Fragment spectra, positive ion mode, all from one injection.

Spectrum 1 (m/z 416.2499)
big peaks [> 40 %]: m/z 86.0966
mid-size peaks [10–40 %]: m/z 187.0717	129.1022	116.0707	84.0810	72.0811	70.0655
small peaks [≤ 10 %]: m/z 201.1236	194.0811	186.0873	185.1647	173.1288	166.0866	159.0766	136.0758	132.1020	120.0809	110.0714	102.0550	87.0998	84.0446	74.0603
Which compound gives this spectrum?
Ion C18H34N5O6+, likely [M+H]+ of C18H33N5O6; structure open. Estimated probability 0.95. Observed at 1.8 min.
Assigned peaks: m/z 70.0655 C4H8N+; m/z 72.0811 C4H10N+; m/z 74.0603 C3H8NO+; m/z 84.0446 C4H6NO+; m/z 84.0810 C5H10N+; m/z 86.0966 C5H12N+; m/z 102.0550 C4H8NO2+; m/z 110.0714 C5H8N3+; m/z 116.0707 C5H10NO2+; m/z 120.0809 C8H10N+; m/z 129.1022 C6H13N2O+; m/z 132.1020 C6H14NO2+; m/z 136.0758 C8H10NO+; m/z 159.0766 C6H11N2O3+; m/z 166.0866 C9H12NO2+; m/z 173.1288 C8H17N2O2+; m/z 185.1647 C10H21N2O+; m/z 186.0873 C7H12N3O3+; m/z 187.0717 C7H11N2O4+; m/z 194.0811 C10H12NO3+; m/z 201.1236 C9H17N2O3+

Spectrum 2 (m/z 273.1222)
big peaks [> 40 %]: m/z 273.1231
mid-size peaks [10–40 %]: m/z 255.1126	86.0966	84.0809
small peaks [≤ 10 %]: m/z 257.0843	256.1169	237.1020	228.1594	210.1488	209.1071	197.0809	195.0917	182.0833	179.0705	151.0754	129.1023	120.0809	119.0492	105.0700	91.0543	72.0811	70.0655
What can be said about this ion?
Ion C15H17N2O3+, likely [M+H]+ of C15H16N2O3; structure open. Estimated probability 0.91. Observed at 1.9 min.
Structure candidates for C15H16N2O3 [M+H]+, most likely first: 4-(9H-Pyrido[3,4-b]indol-1-yl)-1,2,4-butanetriol, OCC(O)CC(O)c1nccc2c1[nH]c1ccccc12 (13%); OCC(O)C(O)Cc1nccc2c1[nH]c1ccccc12 (in silico) (5%); other (82%)
Assigned peaks: m/z 70.0655 C4H8N+; m/z 72.0811 C4H10N+; m/z 84.0809 C5H10N+; m/z 86.0966 C5H12N+; m/z 91.0543 C7H7+; m/z 105.0700 C8H9+; m/z 119.0492 C8H7O+; m/z 120.0809 C8H10N+; m/z 151.0754 C9H11O2+; m/z 179.0705 C10H11O3+ (C5H6N2 lost); m/z 182.0833 C12H10N2+•; m/z 195.0917 C13H11N2+ (C2H6O3 lost); m/z 209.1071 C14H13N2+ (CH2O2 + H2O lost); m/z 237.1020 C15H13N2O+ (2 H2O lost); m/z 255.1126 C15H15N2O2+ (H2O lost); m/z 273.1231 C15H17N2O3+ precursor

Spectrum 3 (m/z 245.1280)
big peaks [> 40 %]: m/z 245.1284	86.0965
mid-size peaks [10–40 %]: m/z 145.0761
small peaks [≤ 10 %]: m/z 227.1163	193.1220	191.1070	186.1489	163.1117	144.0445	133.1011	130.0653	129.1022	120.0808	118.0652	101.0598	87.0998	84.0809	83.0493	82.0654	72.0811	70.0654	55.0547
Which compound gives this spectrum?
Ion formula C14H17N2O2+; adduct and structure open. Estimated probability 0.99. Observed at 2.0 min.
Assigned peaks: m/z 55.0547 C4H7+; m/z 70.0654 C4H8N+; m/z 72.0811 C4H10N+; m/z 82.0654 C5H8N+; m/z 83.0493 C5H7O+; m/z 84.0809 C5H10N+; m/z 86.0965 C5H12N+; m/z 101.0598 C5H9O2+; m/z 118.0652 C8H8N+; m/z 120.0808 C8H10N+; m/z 129.1022 C6H13N2O+; m/z 130.0653 C9H8N+; m/z 144.0445 C9H6NO+; m/z 145.0761 C9H9N2+; m/z 163.1117 C11H15O+ (C3H2N2O lost); m/z 191.1070 C12H15O2+ (C2H2N2 lost); m/z 245.1284 C14H17N2O2+ precursor

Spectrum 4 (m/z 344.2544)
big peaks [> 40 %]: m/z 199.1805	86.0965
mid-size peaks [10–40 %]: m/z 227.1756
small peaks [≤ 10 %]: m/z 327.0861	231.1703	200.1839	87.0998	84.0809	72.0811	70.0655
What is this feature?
Ion C17H34N3O4+, likely [M+H]+ of C17H33N3O4; structure open. Estimated probability 0.98. Observed at 2.2 min.
Assigned peaks: m/z 70.0655 C4H8N+; m/z 72.0811 C4H10N+; m/z 84.0809 C5H10N+; m/z 86.0965 C5H12N+; m/z 199.1805 C11H23N2O+; m/z 227.1756 C12H23N2O2+; m/z 231.1703 C11H23N2O3+

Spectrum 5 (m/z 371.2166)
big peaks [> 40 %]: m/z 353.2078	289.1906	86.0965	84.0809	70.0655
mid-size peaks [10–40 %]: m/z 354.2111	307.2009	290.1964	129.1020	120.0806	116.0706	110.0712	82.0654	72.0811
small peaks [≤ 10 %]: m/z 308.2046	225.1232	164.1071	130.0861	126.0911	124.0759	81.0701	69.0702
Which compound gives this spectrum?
Formula only (level 4): C18H30N2O6, [M+H]+. Observed at 2.4 min.
Assigned peaks: m/z 69.0702 C5H9+; m/z 70.0655 C4H8N+; m/z 72.0811 C4H10N+; m/z 81.0701 C6H9+; m/z 82.0654 C5H8N+; m/z 84.0809 C5H10N+; m/z 86.0965 C5H12N+; m/z 116.0706 C5H10NO2+; m/z 120.0806 C8H10N+; m/z 124.0759 C7H10NO+; m/z 126.0911 C7H12NO+; m/z 129.1020 C6H13N2O+; m/z 130.0861 C6H12NO2+; m/z 164.1071 C10H14NO+; m/z 225.1232 C11H17N2O3+; m/z 289.1906 C17H25N2O2+ (CH6O4 lost); m/z 307.2009 C17H27N2O3+ (CH2O2 + H2O lost); m/z 353.2078 C18H29N2O5+ (H2O lost)

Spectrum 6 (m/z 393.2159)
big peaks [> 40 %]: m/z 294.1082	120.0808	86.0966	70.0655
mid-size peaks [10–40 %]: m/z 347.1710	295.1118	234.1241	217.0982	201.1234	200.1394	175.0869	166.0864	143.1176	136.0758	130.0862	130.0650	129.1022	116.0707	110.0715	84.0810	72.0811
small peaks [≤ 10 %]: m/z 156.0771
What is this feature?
Ion C19H29N4O5+, likely [M+H]+ of C19H28N4O5; structure open. Estimated probability 0.95. Observed at 2.4 min.
Assigned peaks: m/z 70.0655 C4H8N+; m/z 72.0811 C4H10N+; m/z 84.0810 C5H10N+; m/z 86.0966 C5H12N+; m/z 110.0715 C5H8N3+; m/z 116.0707 C5H10NO2+; m/z 120.0808 C8H10N+; m/z 129.1022 C6H13N2O+; m/z 130.0650 C9H8N+; m/z 130.0862 C6H12NO2+; m/z 136.0758 C8H10NO+; m/z 143.1176 C7H15N2O+; m/z 156.0771 C6H10N3O2+; m/z 166.0864 C9H12NO2+; m/z 175.0869 C10H11N2O+; m/z 200.1394 C9H18N3O2+; m/z 201.1234 C9H17N2O3+; m/z 217.0982 C12H13N2O2+; m/z 234.1241 C12H16N3O2+; m/z 294.1082 C13H16N3O5+ (C6H13N lost); m/z 347.1710 C17H23N4O4+ (C2H6O lost)

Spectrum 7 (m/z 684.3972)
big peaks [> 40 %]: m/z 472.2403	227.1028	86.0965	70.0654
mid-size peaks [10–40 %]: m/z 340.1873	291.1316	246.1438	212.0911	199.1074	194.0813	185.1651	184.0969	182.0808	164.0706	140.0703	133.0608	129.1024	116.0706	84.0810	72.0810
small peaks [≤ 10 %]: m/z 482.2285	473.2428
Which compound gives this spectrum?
Ion C31H54N7O10+, likely [M+H]+ of C31H53N7O10; structure open. Class: Carboxylic acids and derivatives. Estimated probability 0.92. Observed at 2.4 min.
Assigned peaks: m/z 70.0654 C4H8N+; m/z 72.0810 C4H10N+; m/z 84.0810 C5H10N+; m/z 86.0965 C5H12N+; m/z 116.0706 C5H10NO2+; m/z 129.1024 C6H13N2O+; m/z 133.0608 C4H9N2O3+; m/z 140.0703 C7H10NO2+; m/z 164.0706 C9H10NO2+; m/z 182.0808 C9H12NO3+; m/z 184.0969 C9H14NO3+; m/z 185.1651 C10H21N2O+; m/z 194.0813 C10H12NO3+; m/z 199.1074 C9H15N2O3+; m/z 212.0911 C10H14NO4+; m/z 472.2403 C20H34N5O8+

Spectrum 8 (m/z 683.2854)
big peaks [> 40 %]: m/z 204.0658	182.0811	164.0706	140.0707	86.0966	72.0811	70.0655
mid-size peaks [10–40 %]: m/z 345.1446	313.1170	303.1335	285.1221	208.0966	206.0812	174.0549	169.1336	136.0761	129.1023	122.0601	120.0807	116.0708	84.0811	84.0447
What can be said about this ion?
The ion is best explained as C28H47N2O17+. Observed at 2.4 min.
Assigned peaks: m/z 70.0655 C4H8N+; m/z 72.0811 C4H10N+; m/z 84.0447 C4H6NO+; m/z 84.0811 C5H10N+; m/z 86.0966 C5H12N+; m/z 116.0708 C5H10NO2+; m/z 120.0807 C8H10N+; m/z 122.0601 C7H8NO+; m/z 129.1023 C6H13N2O+; m/z 136.0761 C8H10NO+; m/z 140.0707 C7H10NO2+; m/z 164.0706 C9H10NO2+; m/z 169.1336 C9H17N2O+; m/z 174.0549 C10H8NO2+; m/z 182.0811 C9H12NO3+; m/z 204.0658 C11H10NO3+; m/z 206.0812 C11H12NO3+; m/z 208.0966 C11H14NO3+; m/z 285.1221 C16H17N2O3+; m/z 303.1335 C16H19N2O4+; m/z 313.1170 C17H17N2O4+; m/z 345.1446 C18H21N2O5+

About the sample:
Organism: Mus musculus
Instrument: Q Exactive
Preparation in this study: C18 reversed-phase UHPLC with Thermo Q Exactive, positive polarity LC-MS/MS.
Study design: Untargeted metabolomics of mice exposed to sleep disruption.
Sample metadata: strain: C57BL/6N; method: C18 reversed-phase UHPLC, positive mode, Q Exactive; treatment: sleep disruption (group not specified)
Study: ONR MouseStudy
